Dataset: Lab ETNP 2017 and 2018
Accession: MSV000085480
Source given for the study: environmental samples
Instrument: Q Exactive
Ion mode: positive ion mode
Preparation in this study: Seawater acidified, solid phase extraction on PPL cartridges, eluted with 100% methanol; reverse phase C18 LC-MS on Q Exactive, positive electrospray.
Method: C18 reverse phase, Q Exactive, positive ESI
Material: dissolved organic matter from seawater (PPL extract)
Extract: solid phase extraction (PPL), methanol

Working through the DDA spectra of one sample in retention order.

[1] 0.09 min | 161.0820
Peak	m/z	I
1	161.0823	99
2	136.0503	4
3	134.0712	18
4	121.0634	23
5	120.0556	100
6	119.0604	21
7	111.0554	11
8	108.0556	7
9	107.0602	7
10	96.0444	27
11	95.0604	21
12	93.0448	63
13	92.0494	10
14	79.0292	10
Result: Ion formula C8H9N4+; adduct and structure open.
Assigned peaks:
161.0823 C8H9N4+ precursor
134.0712 C7H8N3+ (loss of HCN)
121.0634 C6H7N3+•
120.0556 C6H6N3+ (loss of C2H3N)
119.0604 C7H7N2+ (loss of CH2N2)
108.0556 C5H6N3+ (loss of C3H3N)
107.0602 C6H7N2+ (loss of C2H2N2)
95.0604 C5H7N2+ (loss of C3H2N2)
93.0448 C5H5N2+ (loss of C3H4N2)
92.0494 C6H6N+ (loss of C2H3N3)
79.0292 C4H3N2+ (loss of C4H6N2)

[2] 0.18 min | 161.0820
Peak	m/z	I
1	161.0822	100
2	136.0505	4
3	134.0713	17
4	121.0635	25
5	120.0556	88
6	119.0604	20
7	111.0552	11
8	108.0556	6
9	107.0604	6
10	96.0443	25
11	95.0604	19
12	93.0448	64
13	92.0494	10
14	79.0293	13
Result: Ion formula C8H9N4+; adduct and structure open.
Assigned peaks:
161.0822 C8H9N4+ precursor
134.0713 C7H8N3+ (loss of HCN)
121.0635 C6H7N3+•
120.0556 C6H6N3+ (loss of C2H3N)
119.0604 C7H7N2+ (loss of CH2N2)
108.0556 C5H6N3+ (loss of C3H3N)
107.0604 C6H7N2+ (loss of C2H2N2)
95.0604 C5H7N2+ (loss of C3H2N2)
93.0448 C5H5N2+ (loss of C3H4N2)
92.0494 C6H6N+ (loss of C2H3N3)
79.0293 C4H3N2+ (loss of C4H6N2)

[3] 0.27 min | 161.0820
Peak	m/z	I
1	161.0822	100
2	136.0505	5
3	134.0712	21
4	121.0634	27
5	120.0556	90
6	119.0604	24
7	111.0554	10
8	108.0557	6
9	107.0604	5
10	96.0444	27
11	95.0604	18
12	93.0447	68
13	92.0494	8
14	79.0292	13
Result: Ion formula C8H9N4+; adduct and structure open.
Assigned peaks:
161.0822 C8H9N4+ precursor
134.0712 C7H8N3+ (loss of HCN)
121.0634 C6H7N3+•
120.0556 C6H6N3+ (loss of C2H3N)
119.0604 C7H7N2+ (loss of CH2N2)
108.0557 C5H6N3+ (loss of C3H3N)
107.0604 C6H7N2+ (loss of C2H2N2)
95.0604 C5H7N2+ (loss of C3H2N2)
93.0447 C5H5N2+ (loss of C3H4N2)
92.0494 C6H6N+ (loss of C2H3N3)
79.0292 C4H3N2+ (loss of C4H6N2)

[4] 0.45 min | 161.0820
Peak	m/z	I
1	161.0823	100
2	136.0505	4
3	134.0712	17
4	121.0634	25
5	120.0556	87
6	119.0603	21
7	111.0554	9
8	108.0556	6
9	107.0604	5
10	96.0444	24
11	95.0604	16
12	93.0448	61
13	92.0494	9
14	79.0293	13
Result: Ion formula C8H9N4+; adduct and structure open.
Assigned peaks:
161.0823 C8H9N4+ precursor
134.0712 C7H8N3+ (loss of HCN)
121.0634 C6H7N3+•
120.0556 C6H6N3+ (loss of C2H3N)
119.0603 C7H7N2+ (loss of CH2N2)
108.0556 C5H6N3+ (loss of C3H3N)
107.0604 C6H7N2+ (loss of C2H2N2)
95.0604 C5H7N2+ (loss of C3H2N2)
93.0448 C5H5N2+ (loss of C3H4N2)
92.0494 C6H6N+ (loss of C2H3N3)
79.0293 C4H3N2+ (loss of C4H6N2)

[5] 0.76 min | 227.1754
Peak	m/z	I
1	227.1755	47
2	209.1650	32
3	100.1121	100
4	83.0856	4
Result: Ion formula C12H23N2O2+; adduct and structure open.
Assigned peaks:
227.1755 C12H23N2O2+ precursor
209.1650 C12H21N2O+ (loss of H2O)
100.1121 C6H14N+ (loss of C6H9NO2)
83.0856 C6H11+ (loss of C6H12N2O2)

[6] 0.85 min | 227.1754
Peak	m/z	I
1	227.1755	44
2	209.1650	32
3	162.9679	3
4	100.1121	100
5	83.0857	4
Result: Ion formula C12H23N2O2+; adduct and structure open.
Assigned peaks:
227.1755 C12H23N2O2+ precursor
209.1650 C12H21N2O+ (loss of H2O)
100.1121 C6H14N+ (loss of C6H9NO2)
83.0857 C6H11+ (loss of C6H12N2O2)

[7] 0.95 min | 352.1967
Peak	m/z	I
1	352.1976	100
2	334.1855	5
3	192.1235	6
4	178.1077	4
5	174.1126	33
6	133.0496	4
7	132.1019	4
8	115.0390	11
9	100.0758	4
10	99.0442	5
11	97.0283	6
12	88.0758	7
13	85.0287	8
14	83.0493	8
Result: Ion formula C15H30NO8+; adduct and structure open. Likely class: Organooxygen compounds.
Assigned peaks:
352.1976 C15H30NO8+ precursor
334.1855 C15H28NO7+ (loss of H2O)
192.1235 C8H18NO4+ (loss of C7H12O4)
178.1077 C7H16NO4+ (loss of C8H14O4)
174.1126 C8H16NO3+ (loss of C7H14O5)
133.0496 C5H9O4+
132.1019 C6H14NO2+
115.0390 C5H7O3+
100.0758 C5H10NO+
99.0442 C5H7O2+
97.0283 C5H5O2+
88.0758 C4H10NO+
85.0287 C4H5O2+
83.0493 C5H7O+

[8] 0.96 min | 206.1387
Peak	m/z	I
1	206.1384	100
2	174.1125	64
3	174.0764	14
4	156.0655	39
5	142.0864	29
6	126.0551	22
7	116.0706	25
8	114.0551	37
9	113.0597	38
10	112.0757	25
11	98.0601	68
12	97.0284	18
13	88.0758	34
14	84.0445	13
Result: Ion formula C9H20NO4+; adduct and structure open.
Assigned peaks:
206.1384 C9H20NO4+ precursor
174.1125 C8H16NO3+ (loss of CH4O)
142.0864 C7H12NO2+ (loss of C2H8O2)
126.0551 C6H8NO2+ (loss of C3H12O2)
116.0706 C5H10NO2+ (loss of C4H10O2)
113.0597 C6H9O2+ (loss of C3H11NO2)
112.0757 C6H10NO+ (loss of C3H10O3)
98.0601 C5H8NO+ (loss of C4H12O3)
97.0284 C5H5O2+ (loss of C4H15NO2)
88.0758 C4H10NO+ (loss of C5H10O3)
84.0445 C4H6NO+ (loss of C5H14O3)

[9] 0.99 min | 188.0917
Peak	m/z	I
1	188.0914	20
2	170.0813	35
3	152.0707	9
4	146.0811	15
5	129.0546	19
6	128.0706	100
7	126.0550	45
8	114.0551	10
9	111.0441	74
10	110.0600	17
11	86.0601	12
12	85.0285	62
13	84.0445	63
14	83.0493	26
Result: Ion formula C8H14NO4+; adduct and structure open. Likely class: Organooxygen compounds. May be an in-source fragment.
Assigned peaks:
188.0914 C8H14NO4+ precursor
170.0813 C8H12NO3+ (loss of H2O)
152.0707 C8H10NO2+ (loss of 2 H2O)
146.0811 C6H12NO3+ (loss of C2H2O)
129.0546 C6H9O3+ (loss of C2H5NO)
128.0706 C6H10NO2+ (loss of C2H4O2)
126.0550 C6H8NO2+ (loss of C2H6O2)
114.0551 C5H8NO2+ (loss of C3H6O2)
111.0441 C6H7O2+ (loss of C2H7NO2)
110.0600 C6H8NO+ (loss of C2H6O3)
86.0601 C4H8NO+ (loss of C4H6O3)
85.0285 C4H5O2+ (loss of C4H9NO2)
84.0445 C4H6NO+ (loss of C4H8O3)
83.0493 C5H7O+ (loss of C3H7NO3)

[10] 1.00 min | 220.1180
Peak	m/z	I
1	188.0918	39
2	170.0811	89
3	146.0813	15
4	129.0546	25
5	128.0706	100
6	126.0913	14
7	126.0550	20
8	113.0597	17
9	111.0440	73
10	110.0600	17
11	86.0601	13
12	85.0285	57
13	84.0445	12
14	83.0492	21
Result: Ion C9H18NO5+, likely [M+H]+ of C9H17NO5; structure open. Likely class: Organooxygen compounds.
Assigned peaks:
188.0918 C8H14NO4+ (loss of CH4O)
170.0811 C8H12NO3+ (loss of CH6O2)
146.0813 C6H12NO3+ (loss of C3H6O2)
129.0546 C6H9O3+ (loss of C3H9NO2)
128.0706 C6H10NO2+ (loss of C3H8O3)
126.0913 C7H12NO+ (loss of C2H6O4)
126.0550 C6H8NO2+ (loss of C3H10O3)
113.0597 C6H9O2+ (loss of C3H9NO3)
111.0440 C6H7O2+ (loss of C3H11NO3)
110.0600 C6H8NO+ (loss of C3H10O4)
86.0601 C4H8NO+ (loss of C5H10O4)
85.0285 C4H5O2+ (loss of C5H13NO3)
84.0445 C4H6NO+ (loss of C5H12O4)
83.0492 C5H7O+ (loss of C4H11NO4)

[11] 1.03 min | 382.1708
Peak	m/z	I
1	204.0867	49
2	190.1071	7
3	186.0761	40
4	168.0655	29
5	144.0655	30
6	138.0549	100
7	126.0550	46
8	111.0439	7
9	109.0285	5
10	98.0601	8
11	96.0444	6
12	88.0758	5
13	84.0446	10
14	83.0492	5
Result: Ion C15H28NO10+, likely [M+H]+ of C15H27NO10; structure open. Likely class: Organooxygen compounds.
Assigned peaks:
204.0867 C8H14NO5+ (loss of C7H14O5)
190.1071 C8H16NO4+ (loss of C7H12O6)
186.0761 C8H12NO4+ (loss of C7H16O6)
168.0655 C8H10NO3+
144.0655 C6H10NO3+
138.0549 C7H8NO2+
126.0550 C6H8NO2+
111.0439 C6H7O2+
109.0285 C6H5O2+
98.0601 C5H8NO+
96.0444 C5H6NO+
88.0758 C4H10NO+
84.0446 C4H6NO+
83.0492 C5H7O+

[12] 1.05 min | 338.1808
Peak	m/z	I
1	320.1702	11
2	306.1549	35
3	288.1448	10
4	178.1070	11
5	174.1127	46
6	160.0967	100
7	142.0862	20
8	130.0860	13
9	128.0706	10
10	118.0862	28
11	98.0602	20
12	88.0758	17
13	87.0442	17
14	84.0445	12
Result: Ion formula C14H28NO8+; adduct and structure open. Likely class: Organooxygen compounds.
Assigned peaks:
320.1702 C14H26NO7+ (loss of H2O)
306.1549 C13H24NO7+ (loss of CH4O)
288.1448 C13H22NO6+ (loss of CH6O2)
178.1070 C7H16NO4+ (loss of C7H12O4)
174.1127 C8H16NO3+ (loss of C6H12O5)
160.0967 C7H14NO3+ (loss of C7H14O5)
142.0862 C7H12NO2+ (loss of C7H16O6)
130.0860 C6H12NO2+
128.0706 C6H10NO2+
118.0862 C5H12NO2+
98.0602 C5H8NO+
88.0758 C4H10NO+
87.0442 C4H7O2+
84.0445 C4H6NO+

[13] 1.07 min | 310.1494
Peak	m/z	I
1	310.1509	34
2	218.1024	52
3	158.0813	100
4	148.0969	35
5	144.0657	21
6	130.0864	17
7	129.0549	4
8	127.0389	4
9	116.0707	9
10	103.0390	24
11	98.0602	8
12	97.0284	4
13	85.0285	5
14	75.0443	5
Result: Ion formula C12H24NO8+; adduct and structure open.
Assigned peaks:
310.1509 C12H24NO8+ precursor
218.1024 C9H16NO5+ (loss of C3H8O3)
158.0813 C7H12NO3+ (loss of C5H12O5)
148.0969 C6H14NO3+ (loss of C6H10O5)
144.0657 C6H10NO3+ (loss of C6H14O5)
130.0864 C6H12NO2+ (loss of C6H12O6)
129.0549 C6H9O3+ (loss of C6H15NO5)
127.0389 C6H7O3+ (loss of C6H17NO5)
116.0707 C5H10NO2+ (loss of C7H14O6)
103.0390 C4H7O3+
98.0602 C5H8NO+
97.0284 C5H5O2+
85.0285 C4H5O2+
75.0443 C3H7O2+

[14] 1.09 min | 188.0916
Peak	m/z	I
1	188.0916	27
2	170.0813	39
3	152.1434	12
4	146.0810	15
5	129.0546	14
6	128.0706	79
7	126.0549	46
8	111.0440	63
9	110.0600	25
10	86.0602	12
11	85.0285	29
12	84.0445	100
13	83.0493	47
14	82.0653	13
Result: Ion formula C8H14NO4+; adduct and structure open. Likely class: Organooxygen compounds. May be an in-source fragment.
Assigned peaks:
188.0916 C8H14NO4+ precursor
170.0813 C8H12NO3+ (loss of H2O)
146.0810 C6H12NO3+ (loss of C2H2O)
129.0546 C6H9O3+ (loss of C2H5NO)
128.0706 C6H10NO2+ (loss of C2H4O2)
126.0549 C6H8NO2+ (loss of C2H6O2)
111.0440 C6H7O2+ (loss of C2H7NO2)
110.0600 C6H8NO+ (loss of C2H6O3)
86.0602 C4H8NO+ (loss of C4H6O3)
85.0285 C4H5O2+ (loss of C4H9NO2)
84.0445 C4H6NO+ (loss of C4H8O3)
83.0493 C5H7O+ (loss of C3H7NO3)
82.0653 C5H8N+ (loss of C3H6O4)

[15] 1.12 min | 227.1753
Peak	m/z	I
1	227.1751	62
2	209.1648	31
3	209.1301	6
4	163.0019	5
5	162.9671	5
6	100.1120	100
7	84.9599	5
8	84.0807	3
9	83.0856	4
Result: Ion C12H23N2O2+, likely [M+H]+ of C12H22N2O2; structure open.
Candidates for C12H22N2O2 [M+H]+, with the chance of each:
1,8-diazacyclotetradecane-2,7-dione, O=C1CCCCC(=O)NCCCCCCN1 (0.26)
something else (0.74)
Assigned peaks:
227.1751 C12H23N2O2+ precursor
209.1648 C12H21N2O+ (loss of H2O)
100.1120 C6H14N+ (loss of C6H9NO2)
83.0856 C6H11+ (loss of C6H12N2O2)

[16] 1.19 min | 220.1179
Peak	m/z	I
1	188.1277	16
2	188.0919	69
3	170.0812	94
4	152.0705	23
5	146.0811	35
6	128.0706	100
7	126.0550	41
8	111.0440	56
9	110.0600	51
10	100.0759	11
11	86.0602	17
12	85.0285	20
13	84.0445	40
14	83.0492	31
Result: Ion C9H18NO5+, likely [M+H]+ of C9H17NO5; structure open. Likely class: Organooxygen compounds.
Assigned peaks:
188.0919 C8H14NO4+ (loss of CH4O)
170.0812 C8H12NO3+ (loss of CH6O2)
152.0705 C8H10NO2+ (loss of CH8O3)
146.0811 C6H12NO3+ (loss of C3H6O2)
128.0706 C6H10NO2+ (loss of C3H8O3)
126.0550 C6H8NO2+ (loss of C3H10O3)
111.0440 C6H7O2+ (loss of C3H11NO3)
110.0600 C6H8NO+ (loss of C3H10O4)
100.0759 C5H10NO+ (loss of C4H8O4)
86.0602 C4H8NO+ (loss of C5H10O4)
85.0285 C4H5O2+ (loss of C5H13NO3)
84.0445 C4H6NO+ (loss of C5H12O4)
83.0492 C5H7O+ (loss of C4H11NO4)

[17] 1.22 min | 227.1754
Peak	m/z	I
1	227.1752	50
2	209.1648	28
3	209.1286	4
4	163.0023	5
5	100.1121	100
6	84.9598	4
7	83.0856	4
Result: Ion formula C12H23N2O2+; adduct and structure open.
Assigned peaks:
227.1752 C12H23N2O2+ precursor
209.1648 C12H21N2O+ (loss of H2O)
100.1121 C6H14N+ (loss of C6H9NO2)
83.0856 C6H11+ (loss of C6H12N2O2)

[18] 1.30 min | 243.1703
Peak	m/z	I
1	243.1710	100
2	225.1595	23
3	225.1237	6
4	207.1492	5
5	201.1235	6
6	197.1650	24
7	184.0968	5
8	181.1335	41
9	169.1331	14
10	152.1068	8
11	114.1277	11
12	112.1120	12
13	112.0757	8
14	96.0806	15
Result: Ion formula C12H23N2O3+; adduct and structure open.
Assigned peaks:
243.1710 C12H23N2O3+ precursor
225.1595 C12H21N2O2+ (loss of H2O)
207.1492 C12H19N2O+ (loss of 2 H2O)
201.1235 C9H17N2O3+ (loss of C3H6)
197.1650 C11H21N2O+ (loss of CH2O2)
184.0968 C9H14NO3+ (loss of C3H9N)
181.1335 C10H17N2O+ (loss of C2H6O2)
169.1331 C9H17N2O+ (loss of C3H6O2)
152.1068 C9H14NO+ (loss of C3H9NO2)
114.1277 C7H16N+ (loss of C5H7NO3)
112.1120 C7H14N+ (loss of C5H9NO3)
112.0757 C6H10NO+ (loss of C6H13NO2)
96.0806 C6H10N+ (loss of C6H13NO3)

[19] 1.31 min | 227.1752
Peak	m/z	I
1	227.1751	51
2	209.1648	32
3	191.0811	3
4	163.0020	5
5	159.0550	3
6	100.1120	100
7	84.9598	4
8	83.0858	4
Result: Ion formula C12H23N2O2+; adduct and structure open.
Assigned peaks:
227.1751 C12H23N2O2+ precursor
209.1648 C12H21N2O+ (loss of H2O)
100.1120 C6H14N+ (loss of C6H9NO2)
83.0858 C6H11+ (loss of C6H12N2O2)

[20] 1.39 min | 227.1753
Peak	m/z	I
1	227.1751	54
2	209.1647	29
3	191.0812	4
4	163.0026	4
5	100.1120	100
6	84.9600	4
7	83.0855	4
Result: Ion C12H23N2O2+, likely [M+H]+ of C12H22N2O2; structure open.
Candidates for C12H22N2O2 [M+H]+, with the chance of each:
1,8-diazacyclotetradecane-2,7-dione, O=C1CCCCC(=O)NCCCCCCN1 (0.27)
something else (0.73)
Assigned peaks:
227.1751 C12H23N2O2+ precursor
209.1647 C12H21N2O+ (loss of H2O)
100.1120 C6H14N+ (loss of C6H9NO2)

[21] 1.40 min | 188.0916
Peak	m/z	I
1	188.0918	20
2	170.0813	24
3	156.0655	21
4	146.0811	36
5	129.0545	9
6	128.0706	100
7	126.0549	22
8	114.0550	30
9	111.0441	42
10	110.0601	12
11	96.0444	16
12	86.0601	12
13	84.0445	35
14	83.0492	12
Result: Ion formula C8H14NO4+; adduct and structure open. Likely class: Organooxygen compounds.
Assigned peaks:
188.0918 C8H14NO4+ precursor
170.0813 C8H12NO3+ (loss of H2O)
156.0655 C7H10NO3+ (loss of CH4O)
146.0811 C6H12NO3+ (loss of C2H2O)
129.0545 C6H9O3+ (loss of C2H5NO)
128.0706 C6H10NO2+ (loss of C2H4O2)
126.0549 C6H8NO2+ (loss of C2H6O2)
114.0550 C5H8NO2+ (loss of C3H6O2)
111.0441 C6H7O2+ (loss of C2H7NO2)
110.0601 C6H8NO+ (loss of C2H6O3)
96.0444 C5H6NO+ (loss of C3H8O3)
86.0601 C4H8NO+ (loss of C4H6O3)
84.0445 C4H6NO+ (loss of C4H8O3)
83.0492 C5H7O+ (loss of C3H7NO3)

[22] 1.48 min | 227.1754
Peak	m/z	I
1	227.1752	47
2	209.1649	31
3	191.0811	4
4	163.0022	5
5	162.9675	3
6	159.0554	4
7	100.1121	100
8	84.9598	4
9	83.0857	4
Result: Ion formula C12H23N2O2+; adduct and structure open.
Assigned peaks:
227.1752 C12H23N2O2+ precursor
209.1649 C12H21N2O+ (loss of H2O)
100.1121 C6H14N+ (loss of C6H9NO2)
83.0857 C6H11+ (loss of C6H12N2O2)

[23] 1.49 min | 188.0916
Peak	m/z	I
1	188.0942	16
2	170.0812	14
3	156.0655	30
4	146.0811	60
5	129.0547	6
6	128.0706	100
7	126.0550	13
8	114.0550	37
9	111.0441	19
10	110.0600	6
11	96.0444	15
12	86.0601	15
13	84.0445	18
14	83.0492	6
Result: Ion formula C8H14NO4+; adduct and structure open. Likely class: Organooxygen compounds.
Assigned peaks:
170.0812 C8H12NO3+ (loss of H2O)
156.0655 C7H10NO3+ (loss of CH4O)
146.0811 C6H12NO3+ (loss of C2H2O)
129.0547 C6H9O3+ (loss of C2H5NO)
128.0706 C6H10NO2+ (loss of C2H4O2)
126.0550 C6H8NO2+ (loss of C2H6O2)
114.0550 C5H8NO2+ (loss of C3H6O2)
111.0441 C6H7O2+ (loss of C2H7NO2)
110.0600 C6H8NO+ (loss of C2H6O3)
96.0444 C5H6NO+ (loss of C3H8O3)
86.0601 C4H8NO+ (loss of C4H6O3)
84.0445 C4H6NO+ (loss of C4H8O3)
83.0492 C5H7O+ (loss of C3H7NO3)

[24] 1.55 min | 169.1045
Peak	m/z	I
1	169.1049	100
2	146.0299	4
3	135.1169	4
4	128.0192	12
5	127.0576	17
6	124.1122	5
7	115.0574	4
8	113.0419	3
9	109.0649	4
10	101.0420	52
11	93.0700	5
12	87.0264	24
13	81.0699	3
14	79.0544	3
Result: Ion formula C10H17S+; adduct and structure open.
Assigned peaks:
169.1049 C10H17S+ precursor
135.1169 C10H15+ (loss of H2S)
127.0576 C7H11S+ (loss of C3H6)
115.0574 C6H11S+ (loss of C4H6)
113.0419 C6H9S+ (loss of C4H8)
101.0420 C5H9S+ (loss of C5H8)
93.0700 C7H9+ (loss of C3H8S)
87.0264 C4H7S+ (loss of C6H10)
81.0699 C6H9+ (loss of C4H8S)
79.0544 C6H7+ (loss of C4H10S)

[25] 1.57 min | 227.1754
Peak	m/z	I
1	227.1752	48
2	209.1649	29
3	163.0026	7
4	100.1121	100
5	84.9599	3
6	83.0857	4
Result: Ion formula C12H23N2O2+; adduct and structure open.
Assigned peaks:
227.1752 C12H23N2O2+ precursor
209.1649 C12H21N2O+ (loss of H2O)
100.1121 C6H14N+ (loss of C6H9NO2)
83.0857 C6H11+ (loss of C6H12N2O2)

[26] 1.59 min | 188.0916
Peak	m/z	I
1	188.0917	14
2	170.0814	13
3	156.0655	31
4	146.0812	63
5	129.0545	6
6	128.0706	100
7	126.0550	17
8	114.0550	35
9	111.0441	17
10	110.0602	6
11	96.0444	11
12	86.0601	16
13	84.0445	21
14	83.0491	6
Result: Ion formula C8H14NO4+; adduct and structure open. Likely class: Organooxygen compounds.
Assigned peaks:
188.0917 C8H14NO4+ precursor
170.0814 C8H12NO3+ (loss of H2O)
156.0655 C7H10NO3+ (loss of CH4O)
146.0812 C6H12NO3+ (loss of C2H2O)
129.0545 C6H9O3+ (loss of C2H5NO)
128.0706 C6H10NO2+ (loss of C2H4O2)
126.0550 C6H8NO2+ (loss of C2H6O2)
114.0550 C5H8NO2+ (loss of C3H6O2)
111.0441 C6H7O2+ (loss of C2H7NO2)
110.0602 C6H8NO+ (loss of C2H6O3)
96.0444 C5H6NO+ (loss of C3H8O3)
86.0601 C4H8NO+ (loss of C4H6O3)
84.0445 C4H6NO+ (loss of C4H8O3)
83.0491 C5H7O+ (loss of C3H7NO3)

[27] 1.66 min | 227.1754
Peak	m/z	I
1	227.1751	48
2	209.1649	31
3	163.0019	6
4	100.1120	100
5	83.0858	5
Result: Ion formula C12H23N2O2+; adduct and structure open.
Assigned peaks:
227.1751 C12H23N2O2+ precursor
209.1649 C12H21N2O+ (loss of H2O)
100.1120 C6H14N+ (loss of C6H9NO2)
83.0858 C6H11+ (loss of C6H12N2O2)

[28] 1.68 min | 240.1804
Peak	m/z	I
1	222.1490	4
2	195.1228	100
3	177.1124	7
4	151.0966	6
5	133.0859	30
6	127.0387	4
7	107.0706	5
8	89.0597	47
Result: Ion C10H26NO5+, likely [M+NH4]+ of C10H22O5; structure open. Likely class: Organooxygen compounds.
Candidates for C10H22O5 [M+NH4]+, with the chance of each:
3,6,9,12-Tetraoxatetradecan-1-ol, CCOCCOCCOCCOCCO (0.43)
something else (0.57)
Assigned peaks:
195.1228 C8H19O5+ (loss of C2H7N)
177.1124 C8H17O4+ (loss of C2H9NO)
151.0966 C6H15O4+ (loss of C4H11NO)
107.0706 C4H11O3+ (loss of C6H15NO2)
89.0597 C4H9O2+ (loss of C6H17NO3)

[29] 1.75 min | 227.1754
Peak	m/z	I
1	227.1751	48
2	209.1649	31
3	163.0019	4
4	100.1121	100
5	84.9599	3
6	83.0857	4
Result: Ion formula C12H23N2O2+; adduct and structure open.
Assigned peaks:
227.1751 C12H23N2O2+ precursor
209.1649 C12H21N2O+ (loss of H2O)
100.1121 C6H14N+ (loss of C6H9NO2)
83.0857 C6H11+ (loss of C6H12N2O2)

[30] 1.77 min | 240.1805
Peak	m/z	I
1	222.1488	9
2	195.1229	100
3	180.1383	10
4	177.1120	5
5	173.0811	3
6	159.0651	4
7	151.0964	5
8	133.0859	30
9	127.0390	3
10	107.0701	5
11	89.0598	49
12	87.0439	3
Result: Ion C10H26NO5+, likely [M+NH4]+ of C10H22O5; structure open. Likely class: Organooxygen compounds.
Candidates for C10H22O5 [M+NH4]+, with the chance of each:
3,6,9,12-Tetraoxatetradecan-1-ol, CCOCCOCCOCCOCCO (0.43)
something else (0.57)
Assigned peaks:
195.1229 C8H19O5+ (loss of C2H7N)
177.1120 C8H17O4+ (loss of C2H9NO)
151.0964 C6H15O4+ (loss of C4H11NO)
107.0701 C4H11O3+ (loss of C6H15NO2)
89.0598 C4H9O2+ (loss of C6H17NO3)

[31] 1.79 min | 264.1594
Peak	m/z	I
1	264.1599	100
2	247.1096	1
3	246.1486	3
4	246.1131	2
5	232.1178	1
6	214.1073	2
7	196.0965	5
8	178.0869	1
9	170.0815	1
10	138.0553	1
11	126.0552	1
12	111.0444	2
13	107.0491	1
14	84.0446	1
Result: Ion formula C15H22NO3+; adduct and structure open.
Candidates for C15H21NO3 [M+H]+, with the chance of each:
Metostilenol, COc1ccc(C=CC(O)CN2CCOCC2)cc1 (0.30)
something else (0.70)
Assigned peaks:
264.1599 C15H22NO3+ precursor
246.1486 C15H20NO2+ (loss of H2O)
196.0965 C10H14NO3+ (loss of C5H8)
178.0869 C10H12NO2+ (loss of C5H10O)
170.0815 C8H12NO3+ (loss of C7H10)
138.0553 C7H8NO2+ (loss of C8H14O)
126.0552 C6H8NO2+ (loss of C9H14O)
111.0444 C6H7O2+ (loss of C9H15NO)
107.0491 C7H7O+ (loss of C8H15NO2)
84.0446 C4H6NO+ (loss of C11H16O2)

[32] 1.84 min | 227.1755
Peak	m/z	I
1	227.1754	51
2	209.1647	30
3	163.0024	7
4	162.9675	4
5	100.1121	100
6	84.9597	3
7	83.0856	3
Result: Ion formula C12H23N2O2+; adduct and structure open.
Assigned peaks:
227.1754 C12H23N2O2+ precursor
209.1647 C12H21N2O+ (loss of H2O)
100.1121 C6H14N+ (loss of C6H9NO2)

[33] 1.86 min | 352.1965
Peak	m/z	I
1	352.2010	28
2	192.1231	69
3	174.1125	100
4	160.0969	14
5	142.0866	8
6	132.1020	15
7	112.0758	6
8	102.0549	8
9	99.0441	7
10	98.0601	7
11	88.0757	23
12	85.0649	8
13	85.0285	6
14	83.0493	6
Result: Ion C15H30NO8+, likely [M+H]+ of C15H29NO8; structure open. Likely class: Organooxygen compounds.
Candidates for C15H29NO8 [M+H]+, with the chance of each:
COC1COC(OC2C(C)OC(O)C(O)C2N(C)C)C(OC)C1O (0.09)
COC1C(O)C(C)OC(OC2C(C)OC(O)C(O)C2N(C)C)C1O (in silico) (0.06)
COC1C(OC2C(O)OC(C)C(O)C2N(C)C)OC(C)C(O)C1O (in silico) (0.03)
something else (0.82)
Assigned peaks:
192.1231 C8H18NO4+ (loss of C7H12O4)
174.1125 C8H16NO3+ (loss of C7H14O5)
160.0969 C7H14NO3+ (loss of C8H16O5)
142.0866 C7H12NO2+
132.1020 C6H14NO2+
112.0758 C6H10NO+
102.0549 C4H8NO2+
99.0441 C5H7O2+
98.0601 C5H8NO+
88.0757 C4H10NO+
85.0649 C5H9O+
85.0285 C4H5O2+
83.0493 C5H7O+
